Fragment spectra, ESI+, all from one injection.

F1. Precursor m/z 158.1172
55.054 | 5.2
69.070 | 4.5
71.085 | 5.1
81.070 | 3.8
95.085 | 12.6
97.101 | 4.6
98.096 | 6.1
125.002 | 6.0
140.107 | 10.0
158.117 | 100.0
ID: Ion formula C8H16NO2+; adduct and structure open. (p = 0.99). Elutes at 1.8 min.
Fragment ions: 55.054 = C4H7+ | 69.070 = C5H9+ (loss of C3H7NO2) | 71.085 = C5H11+ (loss of C3H5NO2) | 81.070 = C6H9+ (loss of C2H7NO2) | 95.085 = C7H11+ (loss of CH5NO2) | 97.101 = C7H13+ (loss of CH3NO2) | 98.096 = C6H12N+ (loss of C2H4O2) | 140.107 = C8H14NO+ (loss of H2O) | 158.117 = precursor

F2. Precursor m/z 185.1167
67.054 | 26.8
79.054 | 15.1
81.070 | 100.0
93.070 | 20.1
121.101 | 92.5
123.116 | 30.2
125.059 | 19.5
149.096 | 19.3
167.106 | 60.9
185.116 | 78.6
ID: Ion C10H17O3+, likely [M+H]+ of C10H16O3; structure open. (p = 0.94). Elutes at 1.8 min.
Fragment ions: 67.054 = C5H7+ | 79.054 = C6H7+ | 81.070 = C6H9+ | 93.070 = C7H9+ (loss of C3H8O3) | 123.116 = C9H15+ (loss of CH2O3) | 125.059 = C7H9O2+ (loss of C3H8O) | 149.096 = C10H13O+ (loss of 2 H2O) | 167.106 = C10H15O2+ (loss of H2O) | 185.116 = precursor

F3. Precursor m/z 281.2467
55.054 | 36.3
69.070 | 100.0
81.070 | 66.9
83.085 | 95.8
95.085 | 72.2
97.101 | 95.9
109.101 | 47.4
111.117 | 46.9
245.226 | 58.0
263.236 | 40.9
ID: Ion formula C18H33O2+; adduct and structure open. Likely class: Fatty Acyls. (p = 1.00). Elutes at 1.8 min.
Fragment ions: 55.054 = C4H7+ | 69.070 = C5H9+ | 81.070 = C6H9+ | 83.085 = C6H11+ | 95.085 = C7H11+ | 97.101 = C7H13+ | 109.101 = C8H13+ | 111.117 = C8H15+ | 245.226 = C18H29+ (loss of 2 H2O) | 263.236 = C18H31O+ (loss of H2O)

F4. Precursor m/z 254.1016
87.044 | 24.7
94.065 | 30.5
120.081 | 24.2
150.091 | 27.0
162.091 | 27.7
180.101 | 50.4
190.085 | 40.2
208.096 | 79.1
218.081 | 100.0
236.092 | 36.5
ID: Ion formula C12H16NO5+; adduct and structure open. (p = 1.00). Elutes at 1.9 min.
Fragment ions: 87.044 = C4H7O2+ | 94.065 = C6H8N+ | 120.081 = C8H10N+ | 150.091 = C9H12NO+ | 162.091 = C10H12NO+ (loss of C2H4O4) | 180.101 = C10H14NO2+ (loss of C2H2O3) | 190.085 = C11H12NO2+ (loss of CH2O2 + H2O) | 208.096 = C11H14NO3+ (loss of CH2O2) | 218.081 = C12H12NO3+ (loss of 2 H2O) | 236.092 = C12H14NO4+ (loss of H2O)

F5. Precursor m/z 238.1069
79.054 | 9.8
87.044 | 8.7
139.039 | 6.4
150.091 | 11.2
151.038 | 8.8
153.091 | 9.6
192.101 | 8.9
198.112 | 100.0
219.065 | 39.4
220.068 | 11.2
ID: Ion C12H16NO4+, likely [M+H]+ of C12H15NO4; structure open. (p = 0.94). Elutes at 2.1 min.
Fragment ions: 79.054 = C6H7+ | 87.044 = C4H7O2+ | 139.039 = C7H7O3+ (loss of C5H9NO) | 150.091 = C9H12NO+ (loss of C3H4O3) | 151.038 = C8H7O3+ (loss of C4H9NO) | 153.091 = C9H13O2+ (loss of C3H3NO2) | 192.101 = C11H14NO2+ (loss of CH2O2)

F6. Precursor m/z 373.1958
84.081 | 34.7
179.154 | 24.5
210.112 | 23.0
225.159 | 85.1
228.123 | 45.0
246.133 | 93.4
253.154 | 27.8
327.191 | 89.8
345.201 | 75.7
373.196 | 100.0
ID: Ion formula C17H29N2O7+; adduct and structure open. (p = 0.99). Elutes at 2.2 min.
Fragment ions: 84.081 = C5H10N+ | 179.154 = C11H19N2+ | 210.112 = C11H16NO3+ | 225.159 = C12H21N2O2+ | 228.123 = C11H18NO4+ | 246.133 = C11H20NO5+ | 253.154 = C13H21N2O3+ | 327.191 = C16H27N2O5+ (loss of CH2O2) | 345.201 = C16H29N2O6+ (loss of CO) | 373.196 = precursor

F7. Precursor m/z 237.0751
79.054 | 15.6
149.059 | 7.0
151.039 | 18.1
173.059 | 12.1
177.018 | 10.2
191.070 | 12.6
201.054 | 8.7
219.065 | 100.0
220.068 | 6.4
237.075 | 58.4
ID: Ion formula C12H13O5+; adduct and structure open. (p = 1.00). Elutes at 2.2 min.
Fragment ions: 79.054 = C6H7+ | 149.059 = C9H9O2+ (loss of C3H4O3) | 151.039 = C8H7O3+ (loss of C4H6O2) | 173.059 = C11H9O2+ (loss of CH2O2 + H2O) | 177.018 = C9H5O4+ (loss of C3H8O) | 191.070 = C11H11O3+ (loss of CH2O2) | 201.054 = C12H9O3+ (loss of 2 H2O) | 219.065 = C12H11O4+ (loss of H2O) | 237.075 = precursor

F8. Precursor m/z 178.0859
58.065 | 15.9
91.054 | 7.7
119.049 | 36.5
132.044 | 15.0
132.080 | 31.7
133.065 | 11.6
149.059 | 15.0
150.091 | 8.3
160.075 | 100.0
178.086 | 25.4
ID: Ion formula C10H12NO2+; adduct and structure open. (p = 1.00). Elutes at 2.2 min.
Fragment ions: 58.065 = C3H8N+ | 91.054 = C7H7+ (loss of C3H5NO2) | 119.049 = C8H7O+ (loss of C2H5NO) | 132.044 = C8H6NO+ (loss of C2H6O) | 132.080 = C9H10N+ (loss of CH2O2) | 133.065 = C9H9O+ (loss of CH3NO) | 149.059 = C9H9O2+ (loss of CH3N) | 150.091 = C9H12NO+ (loss of CO) | 160.075 = C10H10NO+ (loss of H2O) | 178.086 = precursor

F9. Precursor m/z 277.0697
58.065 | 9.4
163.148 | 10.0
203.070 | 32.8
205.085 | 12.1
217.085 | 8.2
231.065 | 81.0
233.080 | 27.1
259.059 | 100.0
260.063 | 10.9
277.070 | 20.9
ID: Ion C14H13O6+, likely [M+H]+ of C14H12O6; structure open. (p = 0.95). Elutes at 2.3 min.
Fragment ions: 203.070 = C12H11O3+ (loss of C2H2O3) | 205.085 = C12H13O3+ (loss of C2O3) | 231.065 = C13H11O4+ (loss of CH2O2) | 233.080 = C13H13O4+ (loss of CO2) | 259.059 = C14H11O5+ (loss of H2O) | 277.070 = precursor

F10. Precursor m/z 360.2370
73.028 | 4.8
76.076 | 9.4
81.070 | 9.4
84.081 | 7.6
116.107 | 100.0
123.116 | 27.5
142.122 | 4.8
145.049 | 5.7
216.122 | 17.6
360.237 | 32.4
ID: Ion C18H34NO6+, likely [M+H]+ of C18H33NO6; structure open. (p = 0.95). Elutes at 2.3 min.
Fragment ions: 73.028 = C3H5O2+ | 76.076 = C3H10NO+ | 81.070 = C6H9+ | 84.081 = C5H10N+ | 116.107 = C6H14NO+ | 123.116 = C9H15+ | 142.122 = C8H16NO+ | 145.049 = C6H9O4+ | 216.122 = C10H18NO4+ | 360.237 = precursor

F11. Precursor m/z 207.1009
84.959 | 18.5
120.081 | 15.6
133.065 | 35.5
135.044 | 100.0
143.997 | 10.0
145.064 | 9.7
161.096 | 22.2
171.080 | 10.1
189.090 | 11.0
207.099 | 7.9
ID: Precursor ion composition C12H15O3+; no structure assigned. Elutes at 2.3 min.
Fragment ions: 133.065 = C9H9O+ (loss of C3H6O2) | 135.044 = C8H7O2+ (loss of C4H8O) | 145.064 = C10H9O+ (loss of C2H6O2) | 161.096 = C11H13O+ (loss of CH2O2) | 171.080 = C12H11O+ (loss of 2 H2O) | 189.090 = C12H13O2+ (loss of H2O) | 207.099 = precursor

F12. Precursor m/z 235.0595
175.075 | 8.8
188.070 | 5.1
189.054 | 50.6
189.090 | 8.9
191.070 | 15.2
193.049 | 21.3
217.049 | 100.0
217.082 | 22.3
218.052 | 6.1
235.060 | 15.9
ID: Ion C12H11O5+, likely [M+H]+ of C12H10O5; structure open. (p = 0.93). Elutes at 2.3 min.
Fragment ions: 189.054 = C11H9O3+ (loss of CH2O2) | 191.070 = C11H11O3+ (loss of CO2) | 193.049 = C10H9O4+ (loss of C2H2O) | 217.049 = C12H9O4+ (loss of H2O) | 235.060 = precursor
Ranked candidates for C12H10O5 [M+H]+: Cc1cc(=O)c2c(CC(=O)O)cc(O)cc2o1: 12% | Anhydrobrazilic Acid, COc1ccc2c(=O)c(CC(=O)O)coc2c1: 8% | 6-acetyl-5,7-dihydroxy-2-methylchromen-4-one, CC(=O)c1c(O)cc2oc(C)cc(=O)c2c1O: 4% | something else: 76%

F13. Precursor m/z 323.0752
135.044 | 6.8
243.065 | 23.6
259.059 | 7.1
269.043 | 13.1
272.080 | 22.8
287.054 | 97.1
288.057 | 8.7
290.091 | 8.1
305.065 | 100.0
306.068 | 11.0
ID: Ion C15H15O8+, likely [M+H]+ of C15H14O8; structure open. (p = 0.98). Elutes at 2.4 min.
Fragment ions: 135.044 = C8H7O2+ | 243.065 = C14H11O4+ (loss of CH4O4) | 259.059 = C14H11O5+ (loss of CH2O2 + H2O) | 269.043 = C15H9O5+ (loss of 3 H2O) | 287.054 = C15H11O6+ (loss of 2 H2O) | 305.065 = C15H13O7+ (loss of H2O)
Ranked candidates for C15H14O8 [M+H]+: COc1cc(O)c(C(=O)O)c(C2=CC(=O)OC2(C)CC(=O)O)c1: 20% | Altenuic acid IV, COc1cc(O)c(C(=O)O)c(C(=CC(=O)O)C(C)=CC(=O)O)c1: 6% | something else: 74%

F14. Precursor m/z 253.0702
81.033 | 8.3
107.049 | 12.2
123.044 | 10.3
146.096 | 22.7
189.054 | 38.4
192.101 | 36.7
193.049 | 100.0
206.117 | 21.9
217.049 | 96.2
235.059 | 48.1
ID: Ion C12H13O6+, likely [M+H]+ of C12H12O6; structure open. (p = 0.96). Elutes at 2.4 min.
Fragment ions: 81.033 = C5H5O+ | 107.049 = C7H7O+ | 123.044 = C7H7O2+ | 189.054 = C11H9O3+ (loss of CH2O2 + H2O) | 193.049 = C10H9O4+ (loss of C2H4O2) | 217.049 = C12H9O4+ (loss of 2 H2O) | 235.059 = C12H11O5+ (loss of H2O)
Ranked candidates for C12H12O6 [M+H]+: CC1(O)CC(=O)c2c(CC(=O)O)cc(O)cc2O1 (in silico): 12% | something else: 88%

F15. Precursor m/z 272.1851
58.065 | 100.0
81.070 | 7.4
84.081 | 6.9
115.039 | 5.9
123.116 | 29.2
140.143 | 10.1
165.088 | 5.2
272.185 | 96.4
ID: Ion C14H26NO4+, likely [M+H]+ of C14H25NO4; structure open. (p = 0.97). Elutes at 2.4 min.
Fragment ions: 58.065 = C3H8N+ | 81.070 = C6H9+ | 84.081 = C5H10N+ | 115.039 = C5H7O3+ | 123.116 = C9H15+ | 140.143 = C9H18N+ | 272.185 = precursor
Ranked candidates for C14H25NO4 [M+H]+: COC(=O)CCC(=O)OC1CC(C)(C)NC(C)(C)C1: 25% | CC1(C)CC(OC(=O)CCCC(=O)O)CC(C)(C)N1: 23% | CC(CC(=O)OC1CC(C)(C)NC(C)(C)C1)C(=O)O: 4% | something else: 48%

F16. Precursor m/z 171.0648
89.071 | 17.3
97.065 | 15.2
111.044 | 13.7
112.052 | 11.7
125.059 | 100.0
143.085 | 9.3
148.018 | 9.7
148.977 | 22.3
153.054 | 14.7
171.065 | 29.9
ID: Ion C8H11O4+, likely [M+H]+ of C8H10O4; structure open. (p = 0.99). Elutes at 2.4 min.
Fragment ions: 97.065 = C6H9O+ (loss of C2H2O3) | 111.044 = C6H7O2+ (loss of C2H4O2) | 125.059 = C7H9O2+ (loss of CH2O2) | 153.054 = C8H9O3+ (loss of H2O) | 171.065 = precursor
Ranked candidates for C8H10O4 [M+H]+: Penicillic acid, C=C(C)C(=O)C(=CC(=O)O)OC: 15% | 5-hydroxy-4-methoxy-5-prop-1-en-2-ylfuran-2-one, C=C(C)C1(O)OC(=O)C=C1OC: 6% | something else: 79%

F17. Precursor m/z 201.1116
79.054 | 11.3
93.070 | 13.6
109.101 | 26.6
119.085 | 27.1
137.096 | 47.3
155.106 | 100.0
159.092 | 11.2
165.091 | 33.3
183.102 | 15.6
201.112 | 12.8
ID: Ion C10H17O4+, likely [M+H]+ of C10H16O4; structure open. (p = 0.93). Elutes at 2.4 min.
Fragment ions: 79.054 = C6H7+ | 93.070 = C7H9+ | 109.101 = C8H13+ (loss of C2H4O4) | 119.085 = C9H11+ (loss of CH6O4) | 137.096 = C9H13O+ (loss of CH2O2 + H2O) | 155.106 = C9H15O2+ (loss of CH2O2) | 165.091 = C10H13O2+ (loss of 2 H2O) | 183.102 = C10H15O3+ (loss of H2O) | 201.112 = precursor

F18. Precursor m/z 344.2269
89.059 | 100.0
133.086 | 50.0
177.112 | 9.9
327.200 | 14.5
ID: [M+NH4]+ of C14H30O8: heptaethylene glycol, OCCOCCOCCOCCOCCOCCOCCO. Likely class: Organooxygen compounds. (p = 0.96). Elutes at 2.4 min.
Fragment ions: 89.059 = C4H9O2+ | 133.086 = C6H13O3+ | 177.112 = C8H17O4+ | 327.200 = C14H31O8+ (loss of NH3)
Ranked candidates for C14H30O8 [M+NH4]+: heptaethylene glycol, OCCOCCOCCOCCOCCOCCOCCO: 96% | something else: 4%

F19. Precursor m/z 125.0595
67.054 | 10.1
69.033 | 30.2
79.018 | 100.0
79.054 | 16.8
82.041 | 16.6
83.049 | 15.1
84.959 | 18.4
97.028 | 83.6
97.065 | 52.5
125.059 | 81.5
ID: Ion formula C7H9O2+; adduct and structure open. (p = 1.00) May be an in-source fragment of F16. Elutes at 2.5 min.
Fragment ions: 67.054 = C5H7+ (loss of C2H2O2) | 69.033 = C4H5O+ (loss of C3H4O) | 79.018 = C5H3O+ (loss of C2H6O) | 79.054 = C6H7+ (loss of CH2O2) | 83.049 = C5H7O+ (loss of C2H2O) | 97.028 = C5H5O2+ (loss of C2H4) | 97.065 = C6H9O+ (loss of CO) | 125.059 = precursor

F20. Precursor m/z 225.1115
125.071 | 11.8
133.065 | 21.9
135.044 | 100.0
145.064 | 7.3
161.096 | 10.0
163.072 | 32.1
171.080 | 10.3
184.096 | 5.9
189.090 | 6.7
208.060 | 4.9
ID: Ion C12H17O4+, likely [M+H]+ of C12H16O4; structure open. (p = 0.95). Elutes at 2.5 min.
Fragment ions: 133.065 = C9H9O+ (loss of C3H8O3) | 135.044 = C8H7O2+ (loss of C4H10O2) | 145.064 = C10H9O+ (loss of C2H8O3) | 161.096 = C11H13O+ (loss of CH2O2 + H2O) | 171.080 = C12H11O+ (loss of 3 H2O) | 189.090 = C12H13O2+ (loss of 2 H2O)
Ranked candidates for C12H16O4 [M+H]+: 1-(1,3-Dihydro-4-hydroxy-1-isobenzofuran, CC(O)C(O)CC1OCc2c(O)cccc21: 31% | Vaccinol L, CC(O)C(O)CCc1cccc(O)c1C=O: 12% | Xylarinol B, CC(O)C1CC(O)c2cccc(O)c2CO1: 6% | something else: 51%

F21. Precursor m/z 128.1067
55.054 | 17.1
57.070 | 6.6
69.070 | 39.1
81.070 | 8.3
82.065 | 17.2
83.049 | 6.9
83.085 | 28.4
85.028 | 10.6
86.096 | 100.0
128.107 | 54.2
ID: Ion formula C7H14NO+; adduct and structure open. (p = 1.00). Elutes at 2.5 min.
Fragment ions: 55.054 = C4H7+ (loss of C3H7NO) | 57.070 = C4H9+ (loss of C3H5NO) | 69.070 = C5H9+ (loss of C2H5NO) | 81.070 = C6H9+ (loss of CH5NO) | 82.065 = C5H8N+ (loss of C2H6O) | 83.049 = C5H7O+ (loss of C2H7N) | 83.085 = C6H11+ (loss of CH3NO) | 86.096 = C5H12N+ (loss of C2H2O) | 128.107 = precursor
Ranked candidates: 3-Amino-5-methylhexanoic acid, CC(C)CC(N)CC(=O)O as [M+H-H2O]+: 24% | 4-butylazetidin-2-one, CCCCC1CC(=O)N1 as [M+H]+: 5% | 3-Amino-4-methylhexanoic acid, CCC(C)C(N)CC(=O)O as [M+H-H2O]+: 4% | 4-(2-methylpropyl)azetidin-2-one, CC(C)CC1CC(=O)N1 as [M+H]+: 3% | something else: 64%

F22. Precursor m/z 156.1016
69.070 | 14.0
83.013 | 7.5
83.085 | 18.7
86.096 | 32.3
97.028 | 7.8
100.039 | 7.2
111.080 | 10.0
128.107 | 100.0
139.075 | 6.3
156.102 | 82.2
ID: Ion C8H14NO2+, likely [M+H]+ of C8H13NO2; structure open. (p = 0.96). Elutes at 2.5 min.
Fragment ions: 69.070 = C5H9+ (loss of C3H5NO2) | 83.013 = C4H3O2+ (loss of C4H11N) | 83.085 = C6H11+ (loss of C2H3NO2) | 86.096 = C5H12N+ (loss of C3H2O2) | 97.028 = C5H5O2+ (loss of C3H9N) | 100.039 = C4H6NO2+ (loss of C4H8) | 111.080 = C7H11O+ (loss of CH3NO) | 128.107 = C7H14NO+ (loss of CO) | 139.075 = C8H11O2+ (loss of NH3) | 156.102 = precursor
Ranked candidates for C8H13NO2 [M+H]+: Bemegride, CCC1(C)CC(=O)NC(=O)C1: 9% | 3-hydroxy-2-(2-methylpropyl)-1,2-dihydropyrrol-5-one, CC(C)CC1NC(=O)C=C1O: 9% | 3-butan-2-ylpyrrolidine-2,5-dione, CCC(C)C1CC(=O)NC1=O: 9% | something else: 73%

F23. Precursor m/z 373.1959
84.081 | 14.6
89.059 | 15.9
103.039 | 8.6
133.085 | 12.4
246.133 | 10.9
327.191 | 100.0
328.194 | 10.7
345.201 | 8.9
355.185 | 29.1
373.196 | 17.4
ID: Ion C17H29N2O7+, likely [M+H]+ of C17H28N2O7; structure open. (p = 0.94). Elutes at 2.5 min.
Fragment ions: 84.081 = C5H10N+ | 89.059 = C4H9O2+ | 103.039 = C4H7O3+ | 133.085 = C6H13O3+ | 246.133 = C11H20NO5+ | 327.191 = C16H27N2O5+ (loss of CH2O2) | 345.201 = C16H29N2O6+ (loss of CO) | 355.185 = C17H27N2O6+ (loss of H2O) | 373.196 = precursor

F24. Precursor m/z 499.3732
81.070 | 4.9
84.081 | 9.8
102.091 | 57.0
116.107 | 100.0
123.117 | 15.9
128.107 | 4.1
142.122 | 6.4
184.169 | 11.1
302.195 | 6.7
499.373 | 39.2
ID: Ion C27H51N2O6+, likely [M+H]+ of C27H50N2O6; structure open. (p = 0.97). Elutes at 2.5 min.
Fragment ions: 81.070 = C6H9+ | 84.081 = C5H10N+ | 102.091 = C5H12NO+ | 116.107 = C6H14NO+ | 123.117 = C9H15+ | 128.107 = C7H14NO+ | 142.122 = C8H16NO+ | 184.169 = C11H22NO+ | 302.195 = C15H28NO5+ | 499.373 = precursor

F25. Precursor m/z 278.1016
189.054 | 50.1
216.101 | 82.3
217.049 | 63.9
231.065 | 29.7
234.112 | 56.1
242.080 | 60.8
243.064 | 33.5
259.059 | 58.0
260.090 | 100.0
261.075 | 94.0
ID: Ion formula C14H16NO5+; adduct and structure open. (p = 0.97). Elutes at 2.6 min.
Fragment ions: 189.054 = C11H9O3+ (loss of C3H7NO2) | 216.101 = C13H14NO2+ (loss of CH2O3) | 217.049 = C12H9O4+ (loss of C2H7NO) | 231.065 = C13H11O4+ (loss of CH5NO) | 234.112 = C13H16NO3+ (loss of CO2) | 242.080 = C14H12NO3+ (loss of 2 H2O) | 243.064 = C14H11O4+ (loss of H2O + NH3) | 260.090 = C14H14NO4+ (loss of H2O) | 261.075 = C14H13O5+ (loss of NH3)

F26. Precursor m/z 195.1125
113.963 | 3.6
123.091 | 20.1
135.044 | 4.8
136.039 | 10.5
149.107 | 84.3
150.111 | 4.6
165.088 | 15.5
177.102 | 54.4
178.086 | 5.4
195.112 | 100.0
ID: Ion formula C10H15N2O2+; adduct and structure open. (p = 0.99). Elutes at 2.6 min.
Fragment ions: 123.091 = C7H11N2+ (loss of C3H4O2) | 135.044 = C8H7O2+ (loss of C2H8N2) | 136.039 = C7H6NO2+ (loss of C3H9N) | 149.107 = C9H13N2+ (loss of CH2O2) | 177.102 = C10H13N2O+ (loss of H2O) | 178.086 = C10H12NO2+ (loss of NH3) | 195.112 = precursor
Ranked candidates for C10H14N2O2 [M+H]+: 3-ethyl-4-(1H-imidazol-5-ylmethyl)oxolan-2-one, CCC1C(=O)OCC1Cc1cnc[nH]1: 11% | Laccarin, CC(O)=C1C(O)=NC2C1=NCCC2C: 7% | 3-(4,5,6,7-tetrahydro-1H-benzimidazol-2-yl)propanoic acid, O=C(O)CCc1nc2c([nH]1)CCCC2: 4% | something else: 78%

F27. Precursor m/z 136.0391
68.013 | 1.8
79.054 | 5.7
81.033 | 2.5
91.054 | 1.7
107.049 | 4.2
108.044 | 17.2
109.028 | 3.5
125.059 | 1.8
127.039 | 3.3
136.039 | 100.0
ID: Ion formula C7H6NO2+; adduct and structure open. (p = 0.98). Elutes at 2.6 min.
Fragment ions: 68.013 = C3H2NO+ (loss of C4H4O) | 81.033 = C5H5O+ (loss of C2HNO) | 108.044 = C6H6NO+ (loss of CO) | 109.028 = C6H5O2+ (loss of HCN) | 136.039 = precursor

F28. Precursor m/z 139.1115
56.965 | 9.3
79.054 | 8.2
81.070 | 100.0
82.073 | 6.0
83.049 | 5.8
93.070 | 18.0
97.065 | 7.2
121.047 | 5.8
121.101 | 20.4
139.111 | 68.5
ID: Ion formula C9H15O+; adduct and structure open. (p = 1.00). Elutes at 2.6 min.
Fragment ions: 79.054 = C6H7+ (loss of C3H8O) | 81.070 = C6H9+ (loss of C3H6O) | 83.049 = C5H7O+ (loss of C4H8) | 93.070 = C7H9+ (loss of C2H6O) | 97.065 = C6H9O+ (loss of C3H6) | 139.111 = precursor

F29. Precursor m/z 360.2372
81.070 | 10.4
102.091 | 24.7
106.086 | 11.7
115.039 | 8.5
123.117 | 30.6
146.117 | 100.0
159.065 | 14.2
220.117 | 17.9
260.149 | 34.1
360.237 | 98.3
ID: Ion C18H34NO6+, likely [M+H]+ of C18H33NO6; structure open. (p = 0.96). Elutes at 2.7 min.
Fragment ions: 81.070 = C6H9+ | 102.091 = C5H12NO+ | 106.086 = C4H12NO2+ | 115.039 = C5H7O3+ | 123.117 = C9H15+ | 146.117 = C7H16NO2+ | 159.065 = C7H11O4+ | 220.117 = C9H18NO5+ | 260.149 = C12H22NO5+ | 360.237 = precursor
Ranked candidates for C18H33NO6 [M+H]+: COC(=O)CCC(=O)OC1CC(C)(C)N(OCC(C)(C)O)C(C)(C)C1: 4% | CC(C)(O)CON1C(C)(C)CC(OC(=O)CCCC(=O)O)CC1(C)C: 3% | CC1(C)CC(O)CC(C)(C)N1CCOCCOC(=O)CCCC(=O)O (in silico): 3% | something else: 90%

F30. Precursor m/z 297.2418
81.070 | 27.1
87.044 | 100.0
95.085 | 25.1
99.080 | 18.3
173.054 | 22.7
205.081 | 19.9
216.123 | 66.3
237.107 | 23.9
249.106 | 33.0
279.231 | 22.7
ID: Ion formula C18H33O3+; adduct and structure open. (p = 0.99). Elutes at 2.7 min.
Fragment ions: 81.070 = C6H9+ | 87.044 = C4H7O2+ | 95.085 = C7H11+ | 99.080 = C6H11O+ | 279.231 = C18H31O2+ (loss of H2O)

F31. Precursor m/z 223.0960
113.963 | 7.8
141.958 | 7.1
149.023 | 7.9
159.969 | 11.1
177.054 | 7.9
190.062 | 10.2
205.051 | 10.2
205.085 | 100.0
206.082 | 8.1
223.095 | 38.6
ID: Ion C12H15O4+, likely [M+H]+ of C12H14O4; structure open. (p = 0.95). Elutes at 2.7 min.
Fragment ions: 149.023 = C8H5O3+ (loss of C4H10O) | 177.054 = C10H9O3+ (loss of C2H6O) | 190.062 = C11H10O3+• | 205.085 = C12H13O3+ (loss of H2O) | 223.095 = precursor

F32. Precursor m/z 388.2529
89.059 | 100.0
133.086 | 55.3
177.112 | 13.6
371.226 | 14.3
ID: [M+NH4]+ of C16H34O9: Octaethylene glycol, OCCOCCOCCOCCOCCOCCOCCOCCO. Likely class: Organooxygen compounds. (p = 0.90). Elutes at 2.7 min.
Fragment ions: 89.059 = C4H9O2+ | 133.086 = C6H13O3+ | 177.112 = C8H17O4+ | 371.226 = C16H35O9+ (loss of NH3)
Ranked candidates for C16H34O9 [M+NH4]+: Octaethylene glycol, OCCOCCOCCOCCOCCOCCOCCOCCO: 90% | something else: 10%

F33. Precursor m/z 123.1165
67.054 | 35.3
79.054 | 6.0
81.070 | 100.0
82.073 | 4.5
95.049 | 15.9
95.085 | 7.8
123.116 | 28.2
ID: Ion formula C9H15+; adduct and structure open. (p = 1.00). Elutes at 2.7 min.
Fragment ions: 67.054 = C5H7+ (loss of C4H8) | 79.054 = C6H7+ (loss of C3H8) | 81.070 = C6H9+ (loss of C3H6) | 95.085 = C7H11+ (loss of C2H4) | 123.116 = precursor

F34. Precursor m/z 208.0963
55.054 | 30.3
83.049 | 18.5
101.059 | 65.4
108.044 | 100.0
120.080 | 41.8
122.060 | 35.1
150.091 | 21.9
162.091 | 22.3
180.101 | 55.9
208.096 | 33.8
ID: Ion formula C11H14NO3+; adduct and structure open. (p = 0.99). Elutes at 2.7 min.
Fragment ions: 55.054 = C4H7+ | 83.049 = C5H7O+ | 101.059 = C5H9O2+ | 108.044 = C6H6NO+ | 120.080 = C8H10N+ (loss of C3H4O3) | 122.060 = C7H8NO+ (loss of C4H6O2) | 150.091 = C9H12NO+ (loss of C2H2O2) | 162.091 = C10H12NO+ (loss of CH2O2) | 180.101 = C10H14NO2+ (loss of CO) | 208.096 = precursor

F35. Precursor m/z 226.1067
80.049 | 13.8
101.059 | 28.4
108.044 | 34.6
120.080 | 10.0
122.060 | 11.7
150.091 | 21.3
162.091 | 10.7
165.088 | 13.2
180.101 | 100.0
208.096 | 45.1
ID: Ion C11H16NO4+, likely [M+H]+ of C11H15NO4; structure open. (p = 1.00). Elutes at 2.7 min.
Fragment ions: 80.049 = C5H6N+ | 101.059 = C5H9O2+ | 108.044 = C6H6NO+ | 120.080 = C8H10N+ | 122.060 = C7H8NO+ | 150.091 = C9H12NO+ (loss of C2H4O3) | 162.091 = C10H12NO+ (loss of CH2O2 + H2O) | 180.101 = C10H14NO2+ (loss of CH2O2) | 208.096 = C11H14NO3+ (loss of H2O)
Ranked candidates for C11H15NO4 [M+H]+: 5-[2-formyl-5-(hydroxymethyl)pyrrol-1-yl]pentanoic acid, O=Cc1ccc(CO)n1CCCCC(=O)O (in silico): 11% | something else: 89%

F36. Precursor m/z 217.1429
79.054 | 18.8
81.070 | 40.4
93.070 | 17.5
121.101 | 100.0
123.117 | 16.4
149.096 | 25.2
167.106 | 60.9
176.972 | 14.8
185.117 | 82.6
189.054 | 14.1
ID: Ion C11H21O4+, likely [M+H]+ of C11H20O4; structure open. (p = 0.97). Elutes at 2.7 min.
Fragment ions: 79.054 = C6H7+ | 81.070 = C6H9+ | 93.070 = C7H9+ | 123.117 = C9H15+ (loss of C2H6O4) | 149.096 = C10H13O+ (loss of CH8O3) | 167.106 = C10H15O2+ (loss of CH6O2) | 185.117 = C10H17O3+ (loss of CH4O)

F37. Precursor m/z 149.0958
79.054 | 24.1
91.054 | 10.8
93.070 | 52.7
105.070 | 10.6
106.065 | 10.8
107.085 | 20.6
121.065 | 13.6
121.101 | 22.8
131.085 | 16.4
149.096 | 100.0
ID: Ion formula C10H13O+; adduct and structure open. May be an in-source fragment. (p = 1.00). Elutes at 2.7 min.
Fragment ions: 79.054 = C6H7+ (loss of C4H6O) | 91.054 = C7H7+ (loss of C3H6O) | 93.070 = C7H9+ (loss of C3H4O) | 105.070 = C8H9+ (loss of C2H4O) | 107.085 = C8H11+ (loss of C2H2O) | 121.065 = C8H9O+ (loss of C2H4) | 131.085 = C10H11+ (loss of H2O) | 149.096 = precursor

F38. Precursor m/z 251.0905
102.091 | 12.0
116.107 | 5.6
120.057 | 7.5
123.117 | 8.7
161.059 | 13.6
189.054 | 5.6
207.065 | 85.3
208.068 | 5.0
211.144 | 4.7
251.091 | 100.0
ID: Ion C13H15O5+, likely [M+H]+ of C13H14O5; structure open. (p = 0.95). Elutes at 2.8 min.
Fragment ions: 161.059 = C10H9O2+ (loss of C3H6O3) | 189.054 = C11H9O3+ (loss of C2H6O2) | 207.065 = C11H11O4+ (loss of C2H4O) | 251.091 = precursor

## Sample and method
Source: Alternaria
Mass spectrometer: Q Exactive
Study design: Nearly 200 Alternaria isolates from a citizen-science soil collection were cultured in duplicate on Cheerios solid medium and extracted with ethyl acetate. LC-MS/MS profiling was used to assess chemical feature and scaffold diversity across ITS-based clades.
Extract: ethyl acetate
Time: 3 weeks
Material: fungal culture extract
Method: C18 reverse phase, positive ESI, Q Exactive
Dataset: Chemical and Genetic Fungal Diversity
MassIVE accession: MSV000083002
